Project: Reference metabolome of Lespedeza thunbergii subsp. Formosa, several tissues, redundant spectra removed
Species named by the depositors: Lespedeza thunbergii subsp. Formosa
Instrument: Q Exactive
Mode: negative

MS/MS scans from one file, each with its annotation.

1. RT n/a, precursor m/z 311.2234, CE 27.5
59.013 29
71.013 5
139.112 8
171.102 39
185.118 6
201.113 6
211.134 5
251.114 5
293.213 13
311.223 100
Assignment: Likely formula C18H32O4 ([M-H]-, ion C18H31O4-).
Peaks:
139.112 C9H15O-
171.102 C9H15O3-
185.118 C10H17O3-
201.113 C10H17O4-
211.134 C12H19O3-
293.213 C18H29O3- (H2O lost)
311.223 C18H31O4- precursor

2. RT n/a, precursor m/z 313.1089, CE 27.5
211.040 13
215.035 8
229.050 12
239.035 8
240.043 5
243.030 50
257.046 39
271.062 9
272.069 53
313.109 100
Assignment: Ion formula probably C18H17O5-.
Peaks:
211.040 C13H7O3-
215.035 C12H7O4- (C6H10O lost)
229.050 C13H9O4- (C5H8O lost)
243.030 C13H7O5- (C5H10 lost)
257.046 C14H9O5- (C4H8 lost)
271.062 C15H11O5- (C3H6 lost)
272.069 C15H12O5-•
313.109 C18H17O5- precursor

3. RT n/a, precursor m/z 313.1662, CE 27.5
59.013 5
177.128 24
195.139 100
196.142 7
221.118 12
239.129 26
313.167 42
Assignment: The ion is C16H25O6-.
Peaks:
177.128 C12H17O-
195.139 C12H19O2-
221.118 C13H17O3- (C3H8O3 lost)
239.129 C13H19O4- (C3H6O2 lost)
313.167 C16H25O6- precursor

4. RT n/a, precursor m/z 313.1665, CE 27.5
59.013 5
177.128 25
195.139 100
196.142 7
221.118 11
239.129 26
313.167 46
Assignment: The ion is C16H25O6-.
Peaks:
177.128 C12H17O-
195.139 C12H19O2-
221.118 C13H17O3- (C3H8O3 lost)
239.129 C13H19O4- (C3H6O2 lost)
313.167 C16H25O6- precursor

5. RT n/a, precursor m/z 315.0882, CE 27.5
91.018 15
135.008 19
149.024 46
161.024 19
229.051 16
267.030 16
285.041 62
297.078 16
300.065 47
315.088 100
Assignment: Likely formula C17H16O6 ([M-H]-, ion C17H15O6-).
Peaks:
149.024 C8H5O3-
161.024 C9H5O3-
229.051 C13H9O4- (C4H6O2 lost)
285.041 C15H9O6- (C2H6 lost)
297.078 C17H13O5- (H2O lost)
300.065 C16H12O6-•
315.088 C17H15O6- precursor

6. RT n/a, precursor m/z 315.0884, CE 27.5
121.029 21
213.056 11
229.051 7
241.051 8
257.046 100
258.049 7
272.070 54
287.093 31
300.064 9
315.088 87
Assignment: Likely formula C17H16O6 ([M-H]-, ion C17H15O6-).
Peaks:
121.029 C7H5O2-
213.056 C13H9O3-
229.051 C13H9O4- (C4H6O2 lost)
241.051 C14H9O4- (C3H6O2 lost)
257.046 C14H9O5- (C3H6O lost)
272.070 C15H12O5-•
287.093 C16H15O5- (CO lost)
315.088 C17H15O6- precursor

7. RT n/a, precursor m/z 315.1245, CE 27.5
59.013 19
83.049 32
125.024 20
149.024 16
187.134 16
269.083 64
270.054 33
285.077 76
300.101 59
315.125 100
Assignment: Likely formula C18H20O5 ([M-H]-, ion C18H19O5-).
Peaks:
125.024 C6H5O3-
149.024 C8H5O3-
269.083 C16H13O4- (C2H6O lost)
285.077 C16H13O5- (C2H6 lost)
300.101 C17H16O5-•
315.125 C18H19O5- precursor

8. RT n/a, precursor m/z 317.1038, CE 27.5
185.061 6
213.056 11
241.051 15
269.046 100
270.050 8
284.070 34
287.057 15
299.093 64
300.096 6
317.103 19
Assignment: Likely formula C17H18O6 ([M-H]-, ion C17H17O6-).
Peaks:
185.061 C12H9O2-
213.056 C13H9O3-
241.051 C14H9O4- (C3H8O2 lost)
269.046 C15H9O5- (C2H8O lost)
284.070 C16H12O5-•
287.057 C15H11O6- (C2H6 lost)
299.093 C17H15O5- (H2O lost)
317.103 C17H17O6- precursor

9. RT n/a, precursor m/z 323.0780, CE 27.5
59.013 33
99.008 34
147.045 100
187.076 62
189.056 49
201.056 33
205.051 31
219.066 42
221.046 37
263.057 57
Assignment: The ion is C15H15O8-.
Peaks:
147.045 C9H7O2-
187.076 C12H11O2-
189.056 C11H9O3-
201.056 C12H9O3-
205.051 C11H9O4-
219.066 C12H11O4-
221.046 C11H9O5-
263.057 C13H11O6- (C2H4O2 lost)

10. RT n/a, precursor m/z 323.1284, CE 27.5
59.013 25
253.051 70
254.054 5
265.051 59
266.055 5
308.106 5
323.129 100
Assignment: Likely formula C20H20O4 ([M-H]-, ion C20H19O4-).
Chance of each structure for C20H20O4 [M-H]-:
COc1cc(O)c(CC=C(C)C)c2oc3c(C)cccc3c(=O)c12 (0.10)
Sanggenofuran B, COc1ccc2cc(-c3cc(O)c(CC=C(C)C)c(O)c3)oc2c1 (0.08)
Addisofuran b, COc1cc(O)ccc1-c1cc2cc(CC=C(C)C)c(O)cc2o1 (0.05)
moracin I, COc1cc(O)cc(-c2cc3ccc(O)cc3o2)c1CC=C(C)C (0.05)
not listed (0.72)
Peaks:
253.051 C15H9O4- (C5H10 lost)
265.051 C16H9O4- (C4H10 lost)
323.129 C20H19O4- precursor

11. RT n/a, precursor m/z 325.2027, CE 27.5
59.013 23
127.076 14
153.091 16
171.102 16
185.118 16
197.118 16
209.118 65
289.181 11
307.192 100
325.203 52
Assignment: Likely formula C18H30O5 ([M-H]-, ion C18H29O5-).
Peaks:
127.076 C7H11O2-
153.091 C9H13O2-
171.102 C9H15O3-
185.118 C10H17O3-
197.118 C11H17O3-
209.118 C12H17O3-
289.181 C18H25O3- (2 H2O lost)
307.192 C18H27O4- (H2O lost)
325.203 C18H29O5- precursor

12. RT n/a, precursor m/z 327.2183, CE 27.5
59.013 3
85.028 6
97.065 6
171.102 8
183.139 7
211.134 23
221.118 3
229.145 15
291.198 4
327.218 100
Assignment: C18H32O5, seen as [M-H]-: FA 18:2;O3.
Peaks:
171.102 C9H15O3-
183.139 C11H19O2-
211.134 C12H19O3-
229.145 C12H21O4- (C6H10O lost)
291.198 C18H27O3- (2 H2O lost)
327.218 C18H31O5- precursor

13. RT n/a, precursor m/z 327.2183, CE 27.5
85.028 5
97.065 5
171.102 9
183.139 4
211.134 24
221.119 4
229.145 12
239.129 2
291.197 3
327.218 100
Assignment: Lipid FA 18:2;O3 (C18H32O5, [M-H]-), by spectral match.
Peaks:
171.102 C9H15O3-
183.139 C11H19O2-
211.134 C12H19O3-
229.145 C12H21O4- (C6H10O lost)
239.129 C13H19O4- (C5H12O lost)
291.197 C18H27O3- (2 H2O lost)
327.218 C18H31O5- precursor

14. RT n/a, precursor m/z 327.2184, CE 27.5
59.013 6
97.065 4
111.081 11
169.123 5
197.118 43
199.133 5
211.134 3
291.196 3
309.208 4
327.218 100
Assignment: Likely formula C18H32O5 ([M-H]-, ion C18H31O5-).
Peaks:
111.081 C7H11O-
169.123 C10H17O2-
197.118 C11H17O3-
199.133 C11H19O3-
211.134 C12H19O3-
291.196 C18H27O3- (2 H2O lost)
309.208 C18H29O4- (H2O lost)
327.218 C18H31O5- precursor

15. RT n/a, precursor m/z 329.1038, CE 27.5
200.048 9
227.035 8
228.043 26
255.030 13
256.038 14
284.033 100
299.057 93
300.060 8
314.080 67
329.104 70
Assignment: Level 3: related to the [M-H]- ion of Eupatorin, COc1ccc(-c2cc(=O)c3c(O)c(OC)c(OC)cc3o2)cc1O, with +H2 -O (-13.9793 Da). 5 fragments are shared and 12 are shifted. Likely C18H18O6, observed as [M-H]-. The scaffold is a hypothesis.
Peaks:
227.035 C13H7O4-
228.043 C13H8O4-•
256.038 C14H8O5-•
299.057 C16H11O6- (C2H6 lost)
314.080 C17H14O6-•
329.104 C18H17O6- precursor

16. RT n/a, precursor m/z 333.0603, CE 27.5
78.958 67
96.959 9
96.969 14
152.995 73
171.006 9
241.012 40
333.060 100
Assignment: Likely formula C9H19O11P ([M-H]-, ion C9H18O11P-). Class: Glycerophospholipids.
Chance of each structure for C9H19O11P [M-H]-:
Glycerylphosphoinositol, O=P(O)(OCC(O)CO)OC1C(O)C(O)C(O)C(O)C1O (0.49)
O=P(O)(OCC(O)CO)OC1OC(CO)C(O)C(O)C1O (0.07)
O=P(O)(OC(CO)CO)OC1C(O)C(O)C(O)C(O)C1O (in silico) (0.03)
not listed (0.41)
Peaks:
152.995 C3H6O5P-
171.006 C3H8O6P-
241.012 C6H10O8P- (C3H8O3 lost)
333.060 C9H18O11P- precursor

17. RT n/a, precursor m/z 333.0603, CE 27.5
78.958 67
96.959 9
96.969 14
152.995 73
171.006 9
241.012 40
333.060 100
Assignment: Likely formula C9H19O11P ([M-H]-, ion C9H18O11P-). Class: Glycerophospholipids.
Chance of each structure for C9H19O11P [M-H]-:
Glycerylphosphoinositol, O=P(O)(OCC(O)CO)OC1C(O)C(O)C(O)C(O)C1O (0.49)
O=P(O)(OCC(O)CO)OC1OC(CO)C(O)C(O)C1O (0.07)
O=P(O)(OC(CO)CO)OC1C(O)C(O)C(O)C(O)C1O (in silico) (0.03)
not listed (0.41)
Peaks:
152.995 C3H6O5P-
171.006 C3H8O6P-
241.012 C6H10O8P- (C3H8O3 lost)
333.060 C9H18O11P- precursor

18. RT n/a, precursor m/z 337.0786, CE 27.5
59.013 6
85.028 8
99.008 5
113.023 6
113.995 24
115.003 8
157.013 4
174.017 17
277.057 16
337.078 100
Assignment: Neutral formula C12H18O11 ([M-H]-); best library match ascorbyl glucoside, SMILES O=C1OC(C(O)CO)C(O)=C1OC1OC(CO)C(O)C(O)C1O. A positional isomer or stereoisomer could give the same spectrum.
Peaks:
113.995 C4H2O4-•
115.003 C4H3O4-
174.017 C6H6O6-•
277.057 C10H13O9- (C2H4O2 lost)
337.078 C12H17O11- precursor

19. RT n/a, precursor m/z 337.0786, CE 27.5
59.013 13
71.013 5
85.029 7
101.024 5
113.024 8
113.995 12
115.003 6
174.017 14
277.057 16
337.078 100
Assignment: [M-H]-, C12H18O11, O=C1OC(C(O)CO)C(O)=C1OC1OC(CO)C(O)C(O)C1O, ascorbyl glucoside [level 2] Stereochemistry is not determined.
Peaks:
113.024 C5H5O3-
115.003 C4H3O4-
174.017 C6H6O6-•
277.057 C10H13O9- (C2H4O2 lost)
337.078 C12H17O11- precursor

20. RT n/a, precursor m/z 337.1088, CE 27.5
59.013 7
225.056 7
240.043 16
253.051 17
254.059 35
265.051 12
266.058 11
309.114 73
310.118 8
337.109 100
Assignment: The ion is C20H17O5-.
Peaks:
225.056 C14H9O3-
240.043 C14H8O4-•
253.051 C15H9O4- (C5H8O lost)
254.059 C15H10O4-•
265.051 C16H9O4- (C4H8O lost)
266.058 C16H10O4-•
309.114 C19H17O4- (CO lost)
337.109 C20H17O5- precursor

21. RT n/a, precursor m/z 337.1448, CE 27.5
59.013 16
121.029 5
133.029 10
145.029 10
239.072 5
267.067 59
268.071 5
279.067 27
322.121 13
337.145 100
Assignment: Likely formula C21H22O4 ([M-H]-, ion C21H21O4-).
Peaks:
133.029 C8H5O2-
145.029 C9H5O2-
239.072 C15H11O3- (C6H10O lost)
267.067 C16H11O4- (C5H10 lost)
279.067 C17H11O4- (C4H10 lost)
322.121 C20H18O4-•
337.145 C21H21O4- precursor

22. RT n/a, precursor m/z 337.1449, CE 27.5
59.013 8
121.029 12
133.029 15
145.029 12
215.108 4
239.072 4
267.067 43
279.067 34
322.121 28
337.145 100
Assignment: Likely formula C21H22O4 ([M-H]-, ion C21H21O4-).
Peaks:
121.029 C7H5O2-
133.029 C8H5O2-
145.029 C9H5O2-
215.108 C14H15O2-
239.072 C15H11O3- (C6H10O lost)
267.067 C16H11O4- (C5H10 lost)
279.067 C17H11O4- (C4H10 lost)
322.121 C20H18O4-•
337.145 C21H21O4- precursor

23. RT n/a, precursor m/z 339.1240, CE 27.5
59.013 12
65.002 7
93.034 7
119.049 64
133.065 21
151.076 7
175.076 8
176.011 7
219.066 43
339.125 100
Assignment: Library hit: 8-Prenylnaringenin; C20H20O5; [M-H]-; C1(=O)CC(c2ccc(O)cc2)Oc2c(CC=C(C)C)c(O)cc(O)c21. Could also be Desmethylxanthohumol (CC(C)=CCc1c(O)cc(O)c(C(=O)C=Cc2ccc(O)cc2)c1O).
Peaks:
119.049 C8H7O-
133.065 C9H9O-
151.076 C9H11O2-
175.076 C11H11O2-
219.066 C12H11O4-
339.125 C20H19O5- precursor

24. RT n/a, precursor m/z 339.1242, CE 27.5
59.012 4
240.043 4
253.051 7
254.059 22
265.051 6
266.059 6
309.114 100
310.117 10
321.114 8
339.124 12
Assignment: The ion is C20H19O5-.
Peaks:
253.051 C15H9O4- (C5H10O lost)
254.059 C15H10O4-•
265.051 C16H9O4- (C4H10O lost)
309.114 C19H17O4- (CH2O lost)
321.114 C20H17O4- (H2O lost)
339.124 C20H19O5- precursor

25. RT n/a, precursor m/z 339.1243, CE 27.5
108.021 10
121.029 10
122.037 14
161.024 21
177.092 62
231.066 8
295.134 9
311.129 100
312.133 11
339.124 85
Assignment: The ion is C20H19O5-.
Peaks:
121.029 C7H5O2-
122.037 C7H6O2-•
161.024 C9H5O3-
177.092 C11H13O2-
231.066 C13H11O4-
295.134 C19H19O3- (CO2 lost)
311.129 C19H19O4- (CO lost)
339.124 C20H19O5- precursor

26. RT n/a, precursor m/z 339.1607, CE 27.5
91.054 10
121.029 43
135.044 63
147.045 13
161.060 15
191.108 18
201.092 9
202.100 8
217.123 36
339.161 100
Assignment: The ion is C21H23O4-.
Peaks:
135.044 C8H7O2-
147.045 C9H7O2-
161.060 C10H9O2-
191.108 C12H15O2-
201.092 C13H13O2-
202.100 C13H14O2-•
217.123 C14H17O2-
339.161 C21H23O4- precursor

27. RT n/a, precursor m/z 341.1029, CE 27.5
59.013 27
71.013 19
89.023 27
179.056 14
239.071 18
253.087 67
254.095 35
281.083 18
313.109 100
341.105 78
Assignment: The ion is C19H17O6-.
Peaks:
239.071 C15H11O3-
253.087 C16H13O3- (C3H4O3 lost)
254.095 C16H14O3-•
281.083 C17H13O4- (C2H4O2 lost)
313.109 C18H17O5- (CO lost)
341.105 C19H17O6- precursor

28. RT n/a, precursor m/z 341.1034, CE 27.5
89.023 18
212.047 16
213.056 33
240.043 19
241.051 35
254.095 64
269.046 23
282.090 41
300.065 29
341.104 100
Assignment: The ion is C19H17O6-.
Peaks:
212.047 C13H8O3-•
213.056 C13H9O3-
240.043 C14H8O4-•
241.051 C14H9O4-
254.095 C16H14O3-•
269.046 C15H9O5- (C4H8O lost)
282.090 C17H14O4-•
300.065 C16H12O6-•
341.104 C19H17O6- precursor

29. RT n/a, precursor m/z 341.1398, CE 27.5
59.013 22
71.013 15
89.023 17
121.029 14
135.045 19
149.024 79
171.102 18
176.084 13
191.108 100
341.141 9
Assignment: The ion is C20H21O5-.
Peaks:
121.029 C7H5O2-
135.045 C8H7O2-
149.024 C8H5O3-
171.102 C9H15O3-
176.084 C11H12O2-•
191.108 C12H15O2-
341.141 C20H21O5- precursor

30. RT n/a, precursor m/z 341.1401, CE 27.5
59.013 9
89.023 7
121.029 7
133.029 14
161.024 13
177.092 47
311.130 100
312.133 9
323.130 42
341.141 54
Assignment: The ion is C20H21O5-.
Peaks:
133.029 C8H5O2-
161.024 C9H5O3-
177.092 C11H13O2-
311.130 C19H19O4- (CH2O lost)
323.130 C20H19O4- (H2O lost)
341.141 C20H21O5- precursor
